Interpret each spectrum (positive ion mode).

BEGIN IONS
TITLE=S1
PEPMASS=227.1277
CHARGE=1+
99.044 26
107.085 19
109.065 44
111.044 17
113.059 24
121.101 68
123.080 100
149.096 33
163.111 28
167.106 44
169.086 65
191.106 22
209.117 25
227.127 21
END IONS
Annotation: Composition C12H19O4+; not identified further. Elutes at 1.6 min. CE 32.
Peak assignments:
227.127 precursor
209.117 C12H17O3+ loss of H2O
191.106 C12H15O2+ loss of 2 H2O
169.086 C9H13O3+ loss of C3H6O
167.106 C10H15O2+ loss of C2H4O2
163.111 C11H15O+ loss of CH2O2 + H2O
149.096 C10H13O+ loss of C2H6O3
113.059 C6H9O2+ loss of C6H10O2
111.044 C6H7O2+ loss of C6H12O2
109.065 C7H9O+ loss of C5H10O3
107.085 C8H11+ loss of C4H8O4
99.044 C5H7O2+ loss of C7H12O2

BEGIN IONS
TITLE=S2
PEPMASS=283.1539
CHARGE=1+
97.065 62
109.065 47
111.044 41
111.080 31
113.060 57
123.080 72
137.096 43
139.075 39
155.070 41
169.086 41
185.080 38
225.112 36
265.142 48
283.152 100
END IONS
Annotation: Composition C15H23O5+; not identified further. Elutes at 1.6 min. CE 32.
Peak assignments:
283.152 precursor
265.142 C15H21O4+ loss of H2O
225.112 C12H17O4+ loss of C3H6O
185.080 C9H13O4+ loss of C6H10O
169.086 C9H13O3+ loss of C6H10O2
155.070 C8H11O3+ loss of C7H12O2
139.075 C8H11O2+ loss of C7H12O3
137.096 C9H13O+ loss of C6H10O4
113.060 C6H9O2+ loss of C9H14O3
111.080 C7H11O+ loss of C8H12O4
111.044 C6H7O2+ loss of C9H16O3
109.065 C7H9O+ loss of C8H14O4
97.065 C6H9O+ loss of C9H14O4

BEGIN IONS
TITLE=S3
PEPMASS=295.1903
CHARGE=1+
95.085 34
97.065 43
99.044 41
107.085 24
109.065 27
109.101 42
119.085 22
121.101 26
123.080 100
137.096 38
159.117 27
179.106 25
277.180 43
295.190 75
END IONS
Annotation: Composition C17H27O4+; not identified further. Elutes at 1.8 min. CE 32.
Peak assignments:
295.190 precursor
277.180 C17H25O3+ loss of H2O
179.106 C11H15O2+ loss of C6H12O2
159.117 C12H15+ loss of C5H12O4
137.096 C9H13O+ loss of C8H14O3
119.085 C9H11+ loss of C8H16O4
109.101 C8H13+ loss of C9H14O4
109.065 C7H9O+ loss of C10H18O3
107.085 C8H11+ loss of C9H16O4
99.044 C5H7O2+ loss of C12H20O2
97.065 C6H9O+ loss of C11H18O3
95.085 C7H11+

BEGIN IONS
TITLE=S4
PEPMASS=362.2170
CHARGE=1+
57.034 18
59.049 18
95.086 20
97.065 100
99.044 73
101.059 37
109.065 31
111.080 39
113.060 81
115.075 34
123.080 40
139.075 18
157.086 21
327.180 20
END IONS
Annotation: Ion C17H32NO7+, likely [M+NH4]+ of C17H28O7; structure open. Elutes at 1.6 min. CE 32.
Peak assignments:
327.180 C17H27O6+ loss of H2O + NH3
157.086 C8H13O3+
139.075 C8H11O2+
115.075 C6H11O2+
113.060 C6H9O2+
111.080 C7H11O+
109.065 C7H9O+
101.059 C5H9O2+
99.044 C5H7O2+
97.065 C6H9O+
95.086 C7H11+
59.049 C3H7O+
57.034 C3H5O+

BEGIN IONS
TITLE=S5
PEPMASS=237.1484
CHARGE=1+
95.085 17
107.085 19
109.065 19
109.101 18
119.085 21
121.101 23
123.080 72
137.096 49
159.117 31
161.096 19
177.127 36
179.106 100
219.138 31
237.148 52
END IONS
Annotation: Level 3: related to the [M+H-2H2O]+ ion of Dihydroartemisinin, CC1CCC2C(C)C(O)OC3OC4(C)CCC1C32OO4, with -C (-12.0000 Da). 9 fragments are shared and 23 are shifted. Ion formula C14H21O3+. Treat the relationship as a lead only. Elutes at 1.7 min. CE 32.
Peak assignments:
237.148 precursor
219.138 C14H19O2+ loss of H2O
179.106 C11H15O2+ loss of C3H6O
177.127 C12H17O+ loss of C2H4O2
161.096 C11H13O+ loss of C3H8O2
159.117 C12H15+ loss of C2H6O3
137.096 C9H13O+ loss of C5H8O2
119.085 C9H11+ loss of C5H10O3
109.101 C8H13+ loss of C6H8O3
109.065 C7H9O+ loss of C7H12O2
107.085 C8H11+ loss of C6H10O3
95.085 C7H11+ loss of C7H10O3

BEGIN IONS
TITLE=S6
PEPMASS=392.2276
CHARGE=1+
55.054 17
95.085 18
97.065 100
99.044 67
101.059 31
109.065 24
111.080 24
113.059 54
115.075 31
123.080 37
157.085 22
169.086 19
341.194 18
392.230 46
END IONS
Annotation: Ion C18H34NO8+, likely [M+NH4]+ of C18H30O8; structure open. Elutes at 1.7 min. CE 32.
Peak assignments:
392.230 precursor
169.086 C9H13O3+
157.085 C8H13O3+
115.075 C6H11O2+
113.059 C6H9O2+
111.080 C7H11O+
109.065 C7H9O+
101.059 C5H9O2+
99.044 C5H7O2+
97.065 C6H9O+
95.085 C7H11+
55.054 C4H7+

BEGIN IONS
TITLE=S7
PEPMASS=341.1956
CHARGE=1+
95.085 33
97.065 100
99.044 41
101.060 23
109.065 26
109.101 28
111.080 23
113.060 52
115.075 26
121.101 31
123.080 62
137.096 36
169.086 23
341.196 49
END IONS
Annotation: Ion formula probably C18H29O6+. Elutes at 1.8 min. CE 32.
Peak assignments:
341.196 precursor
169.086 C9H13O3+ loss of C9H16O3
137.096 C9H13O+
115.075 C6H11O2+
113.060 C6H9O2+
111.080 C7H11O+
109.101 C8H13+
109.065 C7H9O+
101.060 C5H9O2+
99.044 C5H7O2+
97.065 C6H9O+
95.085 C7H11+

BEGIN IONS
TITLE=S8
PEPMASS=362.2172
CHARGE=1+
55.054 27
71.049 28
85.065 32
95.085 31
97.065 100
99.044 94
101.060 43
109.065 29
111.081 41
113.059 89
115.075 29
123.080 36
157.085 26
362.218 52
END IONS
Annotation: Ion C17H32NO7+, likely [M+NH4]+ of C17H28O7; structure open. Elutes at 1.8 min. CE 32.
Peak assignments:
362.218 precursor
157.085 C8H13O3+
115.075 C6H11O2+
113.059 C6H9O2+
111.081 C7H11O+
109.065 C7H9O+
101.060 C5H9O2+
99.044 C5H7O2+
97.065 C6H9O+
95.085 C7H11+
85.065 C5H9O+
71.049 C4H7O+
55.054 C4H7+

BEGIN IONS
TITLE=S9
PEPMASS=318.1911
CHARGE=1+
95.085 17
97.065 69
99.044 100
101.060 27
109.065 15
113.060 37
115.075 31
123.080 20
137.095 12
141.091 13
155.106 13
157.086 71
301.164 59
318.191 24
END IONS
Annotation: Composition C15H28NO6+; not identified further. Elutes at 1.7 min. CE 32.
Peak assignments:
318.191 precursor
301.164 C15H25O6+ loss of NH3
157.086 C8H13O3+ loss of C7H15NO3
155.106 C9H15O2+ loss of C6H13NO4
141.091 C8H13O2+ loss of C7H15NO4
137.095 C9H13O+ loss of C6H15NO5
115.075 C6H11O2+
113.060 C6H9O2+
109.065 C7H9O+
101.060 C5H9O2+
99.044 C5H7O2+
97.065 C6H9O+
95.085 C7H11+

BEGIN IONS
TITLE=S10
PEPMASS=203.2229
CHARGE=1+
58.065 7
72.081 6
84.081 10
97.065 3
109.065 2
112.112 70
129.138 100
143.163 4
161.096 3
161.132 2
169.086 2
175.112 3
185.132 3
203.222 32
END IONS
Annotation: Spermine, C10H26N4, [M+H]+, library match (level 2). SMILES C(CCNCCCN)CNCCCN. Elutes at 1.7 min. CE 32.
Peak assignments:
203.222 precursor
129.138 C7H17N2+ from *CCCCNCCCN
84.081 C5H10N+ loss of C5H17N3
72.081 C4H10N+ loss of C6H17N3
58.065 C3H8N+ loss of C7H19N3

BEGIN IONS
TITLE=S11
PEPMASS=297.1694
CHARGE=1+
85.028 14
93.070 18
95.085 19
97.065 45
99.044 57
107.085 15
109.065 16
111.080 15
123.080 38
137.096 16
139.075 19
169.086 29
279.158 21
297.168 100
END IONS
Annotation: Composition C16H25O5+; not identified further. Elutes at 1.7 min. CE 32.
Peak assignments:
297.168 precursor
279.158 C16H23O4+ loss of H2O
169.086 C9H13O3+ loss of C7H12O2
139.075 C8H11O2+ loss of C8H14O3
137.096 C9H13O+ loss of C7H12O4
111.080 C7H11O+ loss of C9H14O4
109.065 C7H9O+ loss of C9H16O4
107.085 C8H11+ loss of C8H14O5
99.044 C5H7O2+ loss of C11H18O3
97.065 C6H9O+
95.085 C7H11+
93.070 C7H9+
85.028 C4H5O2+

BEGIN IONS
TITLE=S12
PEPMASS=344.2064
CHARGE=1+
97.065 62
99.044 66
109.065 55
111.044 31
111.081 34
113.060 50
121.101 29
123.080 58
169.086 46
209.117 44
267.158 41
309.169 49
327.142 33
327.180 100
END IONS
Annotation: Ion C17H30NO6+, likely [M+NH4]+ of C17H26O6; structure open. Elutes at 1.6 min. CE 32.
Peak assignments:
327.180 C17H27O6+ loss of NH3
309.169 C17H25O5+ loss of H2O + NH3
267.158 C15H23O4+ loss of C2H7NO2
209.117 C12H17O3+ loss of C5H13NO3
169.086 C9H13O3+ loss of C8H17NO3
113.060 C6H9O2+
111.081 C7H11O+
111.044 C6H7O2+
109.065 C7H9O+
99.044 C5H7O2+
97.065 C6H9O+

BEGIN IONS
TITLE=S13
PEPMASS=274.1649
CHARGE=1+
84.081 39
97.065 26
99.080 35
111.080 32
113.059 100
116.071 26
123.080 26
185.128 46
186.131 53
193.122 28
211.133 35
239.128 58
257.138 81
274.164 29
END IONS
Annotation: Composition C13H24NO5+; not identified further. Elutes at 1.8 min. CE 32.
Peak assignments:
274.164 precursor
257.138 C13H21O5+ loss of NH3
239.128 C13H19O4+ loss of H2O + NH3
211.133 C12H19O3+ loss of CH5NO2
193.122 C12H17O2+ loss of CH7NO3
113.059 C6H9O2+ loss of C7H15NO3
111.080 C7H11O+ loss of C6H13NO4
99.080 C6H11O+ loss of C7H13NO4
97.065 C6H9O+ loss of C7H15NO4

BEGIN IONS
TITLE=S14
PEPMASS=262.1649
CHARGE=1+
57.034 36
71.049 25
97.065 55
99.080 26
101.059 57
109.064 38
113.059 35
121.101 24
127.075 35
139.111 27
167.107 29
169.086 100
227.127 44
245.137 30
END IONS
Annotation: Composition C12H24NO5+; not identified further. Elutes at 1.8 min. CE 32.
Peak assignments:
245.137 C12H21O5+ loss of NH3
227.127 C12H19O4+ loss of H2O + NH3
169.086 C9H13O3+ loss of C3H11NO2
167.107 C10H15O2+ loss of C2H9NO3
139.111 C9H15O+ loss of C3H9NO4
127.075 C7H11O2+ loss of C5H13NO3
113.059 C6H9O2+ loss of C6H15NO3
109.064 C7H9O+ loss of C5H15NO4
101.059 C5H9O2+ loss of C7H15NO3
99.080 C6H11O+ loss of C6H13NO4
97.065 C6H9O+ loss of C6H15NO4
71.049 C4H7O+ loss of C8H17NO4
57.034 C3H5O+

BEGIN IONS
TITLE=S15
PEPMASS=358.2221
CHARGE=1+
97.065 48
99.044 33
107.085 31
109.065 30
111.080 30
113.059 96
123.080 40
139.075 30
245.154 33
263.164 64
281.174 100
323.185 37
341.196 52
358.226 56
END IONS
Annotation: Not annotated. Elutes at 1.7 min. CE 32.

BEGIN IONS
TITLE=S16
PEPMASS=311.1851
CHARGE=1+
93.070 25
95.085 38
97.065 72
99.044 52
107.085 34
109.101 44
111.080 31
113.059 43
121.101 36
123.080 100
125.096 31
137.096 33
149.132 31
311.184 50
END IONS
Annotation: Composition C17H27O5+; not identified further. Elutes at 1.8 min. CE 32.
Peak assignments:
311.184 precursor
149.132 C11H17+ loss of C6H10O5
137.096 C9H13O+ loss of C8H14O4
125.096 C8H13O+ loss of C9H14O4
113.059 C6H9O2+ loss of C11H18O3
111.080 C7H11O+
109.101 C8H13+
107.085 C8H11+
99.044 C5H7O2+
97.065 C6H9O+
95.085 C7H11+
93.070 C7H9+

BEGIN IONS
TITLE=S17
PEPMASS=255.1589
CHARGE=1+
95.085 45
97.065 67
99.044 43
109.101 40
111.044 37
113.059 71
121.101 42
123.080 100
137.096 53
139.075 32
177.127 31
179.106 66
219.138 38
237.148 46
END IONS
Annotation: Composition C14H23O4+; not identified further. Elutes at 1.7 min. CE 32.
Peak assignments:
237.148 C14H21O3+ loss of H2O
219.138 C14H19O2+ loss of 2 H2O
179.106 C11H15O2+ loss of C3H8O2
177.127 C12H17O+ loss of C2H6O3
139.075 C8H11O2+ loss of C6H12O2
137.096 C9H13O+ loss of C5H10O3
113.059 C6H9O2+ loss of C8H14O2
111.044 C6H7O2+ loss of C8H16O2
109.101 C8H13+ loss of C6H10O4
99.044 C5H7O2+ loss of C9H16O2
97.065 C6H9O+ loss of C8H14O3
95.085 C7H11+ loss of C7H12O4

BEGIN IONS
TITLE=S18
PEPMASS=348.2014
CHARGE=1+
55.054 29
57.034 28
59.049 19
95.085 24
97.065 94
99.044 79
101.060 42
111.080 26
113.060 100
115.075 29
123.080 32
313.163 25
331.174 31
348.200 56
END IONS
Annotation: Ion C16H30NO7+, likely [M+NH4]+ of C16H26O7; structure open. Elutes at 1.7 min. CE 32.
Peak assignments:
348.200 precursor
331.174 C16H27O7+ loss of NH3
313.163 C16H25O6+ loss of H2O + NH3
115.075 C6H11O2+
113.060 C6H9O2+
111.080 C7H11O+
101.060 C5H9O2+
99.044 C5H7O2+
97.065 C6H9O+
95.085 C7H11+
59.049 C3H7O+
57.034 C3H5O+
55.054 C4H7+

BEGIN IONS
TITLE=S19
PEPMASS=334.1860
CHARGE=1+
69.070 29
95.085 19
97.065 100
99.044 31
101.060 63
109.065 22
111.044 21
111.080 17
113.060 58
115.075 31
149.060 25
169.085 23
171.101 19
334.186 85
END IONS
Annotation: Composition C15H28NO7+; not identified further. Elutes at 1.7 min. CE 32.
Peak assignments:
334.186 precursor
171.101 C9H15O3+ loss of C6H13NO4
169.085 C9H13O3+ loss of C6H15NO4
149.060 C9H9O2+ loss of C6H19NO5
115.075 C6H11O2+
113.060 C6H9O2+
111.080 C7H11O+
111.044 C6H7O2+
109.065 C7H9O+
101.060 C5H9O2+
99.044 C5H7O2+
97.065 C6H9O+
95.085 C7H11+
69.070 C5H9+

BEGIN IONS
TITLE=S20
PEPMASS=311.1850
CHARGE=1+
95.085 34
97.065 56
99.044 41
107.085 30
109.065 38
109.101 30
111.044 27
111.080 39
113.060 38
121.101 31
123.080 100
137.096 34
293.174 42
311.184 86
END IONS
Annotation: Composition C13H28KN4O2+; not identified further. Another ion of the same compound would help confirm this. Elutes at 1.7 min. CE 32.
Peak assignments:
311.184 precursor
293.174 C13H26KN4O+ loss of H2O
137.096 C9H13O+ loss of C4H15KN4O
113.060 C6H9O2+ loss of C7H19KN4
111.080 C7H11O+
111.044 C6H7O2+
109.101 C8H13+
109.065 C7H9O+
107.085 C8H11+
99.044 C5H7O2+
97.065 C6H9O+
95.085 C7H11+

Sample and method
Organism: Mus musculus
MS platform: Thermo Q Exactive HF hybrid Orbitrap
Medium: standard chow diet
Material: liver
Dataset: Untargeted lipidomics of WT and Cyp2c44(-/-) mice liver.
